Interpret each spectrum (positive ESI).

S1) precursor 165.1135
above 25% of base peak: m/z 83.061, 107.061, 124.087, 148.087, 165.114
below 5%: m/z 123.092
Fragments: 148.087 C8H10N3+, 107.061 C6H7N2+. Ion formula C8H13N4+; adduct and structure open. tR 9.1 min.

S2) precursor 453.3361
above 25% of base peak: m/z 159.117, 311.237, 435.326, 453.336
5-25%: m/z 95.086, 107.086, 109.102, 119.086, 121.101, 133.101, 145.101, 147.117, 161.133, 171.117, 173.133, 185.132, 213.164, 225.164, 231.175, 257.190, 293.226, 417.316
Fragments: 435.326 C30H43O2+, 311.237 C22H31O+, 231.175 C16H23O+, 173.133 C13H17+, 159.117 C12H15+, 95.086 C7H11+. Ion formula C30H45O3+; adduct and structure open. tR 9.3 min.

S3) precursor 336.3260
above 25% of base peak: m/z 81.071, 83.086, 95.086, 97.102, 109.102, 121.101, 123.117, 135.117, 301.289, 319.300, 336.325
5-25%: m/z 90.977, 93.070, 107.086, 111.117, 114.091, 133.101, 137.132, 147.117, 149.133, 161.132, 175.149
Assigned ions: 319.300 C22H39O+, 95.086 C7H11+. Ion C22H42NO+, likely [M+H]+ of C22H41NO; structure open. tR 9.7 min.

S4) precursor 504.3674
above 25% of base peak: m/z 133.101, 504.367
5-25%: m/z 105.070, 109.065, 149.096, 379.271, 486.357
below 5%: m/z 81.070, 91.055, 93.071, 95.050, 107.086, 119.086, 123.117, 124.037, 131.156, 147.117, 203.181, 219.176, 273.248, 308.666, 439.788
Fragment formulas: 149.096 C10H13O+, 133.101 C10H13+, 105.070 C8H9+. Best ion formula, uncertain: C30H50NO5+. tR 10.0 min.

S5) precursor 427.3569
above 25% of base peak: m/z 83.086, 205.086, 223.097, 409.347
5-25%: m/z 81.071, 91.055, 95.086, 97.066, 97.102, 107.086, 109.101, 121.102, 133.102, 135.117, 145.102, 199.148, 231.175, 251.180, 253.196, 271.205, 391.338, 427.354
Main product ions: 409.347 C29H45O+, 95.086 C7H11+, 83.086 C6H11+, 81.071 C6H9+. Ion formula C29H47O2+; adduct and structure open. Class: Steroids and steroid derivatives. tR 10.1 min.

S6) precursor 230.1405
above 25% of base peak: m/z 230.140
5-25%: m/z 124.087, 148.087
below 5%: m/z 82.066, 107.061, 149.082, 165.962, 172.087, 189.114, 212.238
Fragments: 189.114 C10H13N4+, 148.087 C8H10N3+, 124.087 C6H10N3+. Ion formula C12H16N5+; adduct and structure open. tR 10.1 min.

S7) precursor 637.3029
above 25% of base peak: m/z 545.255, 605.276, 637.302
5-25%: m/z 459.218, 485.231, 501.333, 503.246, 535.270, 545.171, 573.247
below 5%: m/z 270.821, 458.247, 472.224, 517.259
Peaks explained: 605.276 C36H37N4O5+, 545.255 C34H33N4O3+. Ion C37H41N4O6+, likely [M+H]+ of C37H40N4O6; structure open. tR 10.3 min.
Candidates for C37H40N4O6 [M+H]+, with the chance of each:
  26% C=Cc1c(C)c2cc3nc(c(CC(=O)OC)c4nc(cc5[nH]c(cc1[nH]2)c(C)c5CC)C(C)=C4C(=O)OC)C(=CCC(=O)OC)C3C
  3% C=Cc1c(C)c2cc3nc(c(CCC(=O)OC)c4nc(cc5[nH]c(cc1[nH]2)c(C)c5CC)C(C)=C4C(=O)OC)C(CCC(=O)O)=C3C
  71% something else

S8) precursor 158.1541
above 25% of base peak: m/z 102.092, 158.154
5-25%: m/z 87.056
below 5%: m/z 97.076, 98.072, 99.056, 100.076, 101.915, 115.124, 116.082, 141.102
Ion C9H20NO+, likely [M+H]+ of C9H19NO; structure open. tR 10.4 min.

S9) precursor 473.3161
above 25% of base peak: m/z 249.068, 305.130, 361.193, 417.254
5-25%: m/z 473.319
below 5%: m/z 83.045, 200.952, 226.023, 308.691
Peaks explained: 417.254 C25H38O3P+, 361.193 C21H30O3P+, 305.130 C17H22O3P+, 249.068 C13H14O3P+. Ion C29H46O3P+, likely [M+H]+ of C29H45O3P; structure open. tR 10.4 min.
Candidates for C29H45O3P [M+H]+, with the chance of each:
  25% CC(C)(C)c1ccc(OP(C)(=O)Oc2ccc(C(C)(C)C)cc2C(C)(C)C)c(C(C)(C)C)c1
  14% bis(2,4-ditert-butylphenyl) methyl phosphite, COP(Oc1ccc(C(C)(C)C)cc1C(C)(C)C)Oc1ccc(C(C)(C)C)cc1C(C)(C)C
  11% Cc1cc(C(C)(C)C)c(OP(O)Oc2ccc(C(C)(C)C)cc2C(C)(C)C)c(C(C)(C)C)c1
  50% something else

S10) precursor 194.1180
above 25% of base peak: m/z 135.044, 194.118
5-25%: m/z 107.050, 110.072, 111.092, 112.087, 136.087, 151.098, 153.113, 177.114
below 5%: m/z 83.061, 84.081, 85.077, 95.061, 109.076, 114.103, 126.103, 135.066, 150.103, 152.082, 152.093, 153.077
Assigned ions: 135.044 C8H7O2+, 107.050 C7H7O+. Ion formula C11H16NO2+; adduct and structure open. tR 10.5 min.

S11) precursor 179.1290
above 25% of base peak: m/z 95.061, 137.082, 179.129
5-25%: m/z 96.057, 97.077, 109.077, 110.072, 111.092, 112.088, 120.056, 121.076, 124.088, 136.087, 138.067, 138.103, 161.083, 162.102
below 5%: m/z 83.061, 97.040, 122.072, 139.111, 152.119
Fragment formulas: 138.103 C7H12N3+, 137.082 C6H9N4+, 95.061 C5H7N2+. Ion formula C9H15N4+; adduct and structure open. tR 10.6 min.

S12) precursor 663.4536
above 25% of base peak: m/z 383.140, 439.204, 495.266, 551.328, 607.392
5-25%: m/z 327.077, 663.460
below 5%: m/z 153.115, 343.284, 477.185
[M+H]+, C42H63O4P, CC(C)(C)c1ccc(OP(=O)(Oc2ccc(C(C)(C)C)cc2C(C)(C)C)Oc2ccc(C(C)(C)C)cc2C(C)(C)C)c(C(C)(C)C)c1, Tris(2,4-di-tert-butylphenyl)phosphate [level 2]. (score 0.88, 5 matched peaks). tR 10.6 min.

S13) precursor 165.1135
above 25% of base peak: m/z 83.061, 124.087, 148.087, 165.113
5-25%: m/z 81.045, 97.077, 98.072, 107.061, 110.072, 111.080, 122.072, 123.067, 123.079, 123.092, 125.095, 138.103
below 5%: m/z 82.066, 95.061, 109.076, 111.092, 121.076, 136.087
Ion formula C8H13N4+; adduct and structure open. tR 10.7 min.

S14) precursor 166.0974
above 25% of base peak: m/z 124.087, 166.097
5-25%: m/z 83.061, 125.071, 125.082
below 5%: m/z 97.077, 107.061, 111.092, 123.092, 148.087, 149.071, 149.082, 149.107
Peaks explained: 125.071 C6H9N2O+, 124.087 C6H10N3+, 83.061 C4H7N2+. Ion C8H12N3O+, likely [M+H]+ of C8H11N3O; structure open. tR 10.7 min.
Candidates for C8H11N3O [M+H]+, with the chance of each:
  9% N-(2,5-dimethylpyrimidin-4-yl)acetamide, CC(=O)Nc1nc(C)ncc1C (in silico)
  4% CC(=O)Nc1cnc(C)nc1C (in silico)
  4% CC(=O)Nc1nc(C)cnc1C (in silico)
  83% something else

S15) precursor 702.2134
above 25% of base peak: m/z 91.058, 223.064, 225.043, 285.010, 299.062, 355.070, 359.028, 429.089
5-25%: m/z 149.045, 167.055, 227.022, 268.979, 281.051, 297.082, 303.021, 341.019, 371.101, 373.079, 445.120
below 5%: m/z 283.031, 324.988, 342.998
No annotation. tR 10.8 min.

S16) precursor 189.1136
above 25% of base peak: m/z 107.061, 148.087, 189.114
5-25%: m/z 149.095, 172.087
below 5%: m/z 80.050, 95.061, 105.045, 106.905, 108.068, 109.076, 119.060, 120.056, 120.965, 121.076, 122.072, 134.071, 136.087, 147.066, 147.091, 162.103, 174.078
Fragments: 172.087 C10H10N3+, 148.087 C8H10N3+, 107.061 C6H7N2+. Ion formula C10H13N4+; adduct and structure open. tR 10.8 min.

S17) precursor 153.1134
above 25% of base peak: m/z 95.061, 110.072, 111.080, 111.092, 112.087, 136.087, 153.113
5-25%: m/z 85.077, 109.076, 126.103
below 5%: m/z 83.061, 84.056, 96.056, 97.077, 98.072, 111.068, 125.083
Main product ions: 136.087 C7H10N3+, 112.087 C5H10N3+, 110.072 C5H8N3+. Ion formula C7H13N4+; adduct and structure open. tR 10.8 min.

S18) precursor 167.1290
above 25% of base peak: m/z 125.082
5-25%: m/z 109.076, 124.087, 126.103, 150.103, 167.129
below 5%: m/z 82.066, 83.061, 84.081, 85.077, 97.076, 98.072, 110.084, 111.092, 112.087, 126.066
Main product ions: 150.103 C8H12N3+, 125.082 C5H9N4+. Ion C8H15N4+, likely [M+H]+ of C8H14N4; structure open. tR 10.9 min.

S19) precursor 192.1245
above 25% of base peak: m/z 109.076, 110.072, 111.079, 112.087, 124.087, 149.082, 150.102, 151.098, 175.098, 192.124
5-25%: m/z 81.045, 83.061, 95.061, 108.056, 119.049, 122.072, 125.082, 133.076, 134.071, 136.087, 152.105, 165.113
Ion formula C9H14N5+; adduct and structure open. tR 10.9 min.

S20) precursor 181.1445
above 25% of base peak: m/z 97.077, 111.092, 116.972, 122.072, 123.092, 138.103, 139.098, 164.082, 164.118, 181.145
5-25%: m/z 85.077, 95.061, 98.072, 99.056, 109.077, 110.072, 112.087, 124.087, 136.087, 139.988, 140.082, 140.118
Peaks explained: 164.118 C9H14N3+, 138.103 C7H12N3+, 123.092 C7H11N2+. Best ion formula, uncertain: C9H17N4+. tR 10.9 min.

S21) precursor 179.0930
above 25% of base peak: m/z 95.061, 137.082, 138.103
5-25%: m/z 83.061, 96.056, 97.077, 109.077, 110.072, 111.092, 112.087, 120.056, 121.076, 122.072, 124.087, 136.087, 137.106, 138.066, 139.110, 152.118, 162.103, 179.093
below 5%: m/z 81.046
Fragments: 137.082 C6H9N4+, 95.061 C5H7N2+. Ion formula C8H11N4O+; adduct and structure open. tR 11.0 min.

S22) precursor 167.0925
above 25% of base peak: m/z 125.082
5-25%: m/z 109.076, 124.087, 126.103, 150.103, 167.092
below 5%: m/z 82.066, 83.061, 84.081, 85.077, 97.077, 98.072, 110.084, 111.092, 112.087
Main product ions: 125.082 C5H9N4+, 124.087 C6H10N3+, 109.076 C6H9N2+. Ion C7H11N4O+, likely [M+H]+ of C7H10N4O; structure open. Class: Organonitrogen compounds. tR 11.0 min.
Candidates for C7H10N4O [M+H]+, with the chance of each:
  9% CC(=O)Nc1nc(C)nc(C)n1 (in silico)
  5% CC(=O)Nc1nnc(C)c(C)n1 (in silico)
  4% N-(4-amino-2-methylpyrimidin-5-yl)acetamide, CC(=O)Nc1cnc(C)nc1N
  82% something else

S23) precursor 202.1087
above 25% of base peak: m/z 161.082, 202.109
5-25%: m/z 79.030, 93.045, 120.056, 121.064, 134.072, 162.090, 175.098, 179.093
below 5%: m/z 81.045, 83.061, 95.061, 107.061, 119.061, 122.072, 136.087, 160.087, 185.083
Main product ions: 175.098 C9H11N4+, 161.082 C8H9N4+, 120.056 C6H6N3+. Ion formula C10H12N5+; adduct and structure open. tR 11.0 min.

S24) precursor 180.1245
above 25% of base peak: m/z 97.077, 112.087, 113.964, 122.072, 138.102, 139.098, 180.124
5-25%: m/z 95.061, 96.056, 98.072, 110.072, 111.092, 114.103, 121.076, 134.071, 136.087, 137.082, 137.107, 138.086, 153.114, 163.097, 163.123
Fragment formulas: 139.098 C6H11N4+, 138.102 C7H12N3+, 112.087 C5H10N3+, 97.077 C5H9N2+. Ion formula C8H14N5+; adduct and structure open. tR 11.2 min.

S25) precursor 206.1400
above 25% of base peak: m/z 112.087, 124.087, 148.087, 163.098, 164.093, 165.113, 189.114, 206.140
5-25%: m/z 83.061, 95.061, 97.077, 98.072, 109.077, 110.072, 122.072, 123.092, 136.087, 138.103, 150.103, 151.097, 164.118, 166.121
Assigned ions: 189.114 C10H13N4+, 164.093 C7H10N5+. Ion formula C10H16N5+; adduct and structure open. tR 11.2 min.

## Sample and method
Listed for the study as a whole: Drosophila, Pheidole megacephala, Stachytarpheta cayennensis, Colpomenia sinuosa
Mass spectrometer: Q Exactive
Method: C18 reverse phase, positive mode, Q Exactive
Extract: methanol-water (7:3)
Latitude and longitude as deposited: 21.64 N, 158.06 W
Study: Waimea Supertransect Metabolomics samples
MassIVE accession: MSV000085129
